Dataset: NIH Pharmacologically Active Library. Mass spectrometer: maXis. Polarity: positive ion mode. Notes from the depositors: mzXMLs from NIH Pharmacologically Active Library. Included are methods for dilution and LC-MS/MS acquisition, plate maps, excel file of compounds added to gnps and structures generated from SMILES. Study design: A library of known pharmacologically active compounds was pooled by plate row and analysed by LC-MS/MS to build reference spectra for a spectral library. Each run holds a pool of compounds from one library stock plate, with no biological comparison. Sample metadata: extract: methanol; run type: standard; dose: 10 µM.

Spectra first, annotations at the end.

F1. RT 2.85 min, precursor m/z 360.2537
107.0849 6 C8H11+
119.0863 4
131.0835 5 C10H11+
135.0793 4
145.0959 7
211.1476 3
314.2231 4
324.2339 6 C22H30NO+ (loss of 2 H2O)
340.2280 7
342.2425 100 C22H32NO2+ (loss of H2O)
343.0184 4
343.2448 20
358.2353 39
360.2537 53 precursor
F2. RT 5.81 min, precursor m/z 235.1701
92.1211 9
96.0476 8
107.0477 24 C7H7O+ (loss of C8H16O)
116.9995 9
117.9638 8
143.0846 11
149.0962 13 C10H13O+ (loss of C5H10O)
151.0794 8
163.0774 16
179.1053 100 C11H15O2+ (loss of C4H8)
180.1083 12
205.1206 10 C13H17O2+ (loss of C2H6)
219.1392 8 C14H19O2+ (loss of CH4)
235.1698 72 precursor
F3. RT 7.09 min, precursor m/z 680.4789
327.0780 9
363.1766 7 C27H23O+
383.1395 31 C22H24O4P+
384.1443 10
439.2028 66 C26H32O4P+
440.2045 21
441.2076 8
495.2640 100 C30H40O4P+ (loss of C12H27N)
496.2672 22
551.3250 41 C34H48O4P+ (loss of C8H19N)
552.3287 22 C33H47NO4P+ (loss of C9H20)
607.3903 25 C38H56O4P+ (loss of C4H11N)
608.3909 16 C37H55NO4P+ (loss of C5H12)
663.4508 8 C42H64O4P+ (loss of NH3)
F4. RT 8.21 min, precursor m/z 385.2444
46.0576 10
101.9461 11 C2NS2+
102.0135 77
107.9708 13
118.9758 41
160.9953 93
161.9929 27
233.0877 11 C8H17N4S2+ (loss of C11H20)
238.0179 11
273.1185 100 C11H21N4S2+ (loss of C8H16)
274.1190 29
275.1130 33
282.0739 11
385.2490 15

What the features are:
F1 (360.2537): Likely formula C22H33NO3 ([M+H]+, ion C22H34NO3+). Estimated probability 0.94.
Structure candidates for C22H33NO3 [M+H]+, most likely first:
  Napelline, C=C1C2CC3(C1O)C1CC4C5(C)CCC(O)C4(C1N(CC)C5)C3CC2O 0.24
  C=C1C2CCC3(C1O)C1CC4C5(CO)CCC(O)C4(C1N(CC)C5)C3C2 0.06
  something else 0.70
F2 (235.1701): Ion formula C15H23O2+; adduct and structure open. Estimated probability 0.90.
F3 (680.4789): Ion formula C42H67NO4P+; adduct and structure open.
F4 (385.2444): Likely formula C19H36N4S2 ([M+H]+, ion C19H37N4S2+).
Structure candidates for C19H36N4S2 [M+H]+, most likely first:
  4,6-bis(octylsulfanyl)-1,3,5-triazin-2-amine, CCCCCCCCSc1nc(N)nc(SCCCCCCCC)n1 0.37
  6-(dioctylamino)-1H-1,3,5-triazine-2,4-dithione, CCCCCCCCN(CCCCCCCC)c1nc(=S)[nH]c(=S)[nH]1 0.11
  6-[bis(2-ethylhexyl)amino]-1H-1,3,5-triazine-2,4-dithione, CCCCC(CC)CN(CC(CC)CCCC)c1nc(=S)[nH]c(=S)[nH]1 0.08
  CCCCC(CC)CSc1nc(N)nc(SCC(CC)CCCC)n1 (in silico) 0.06
  something else 0.38
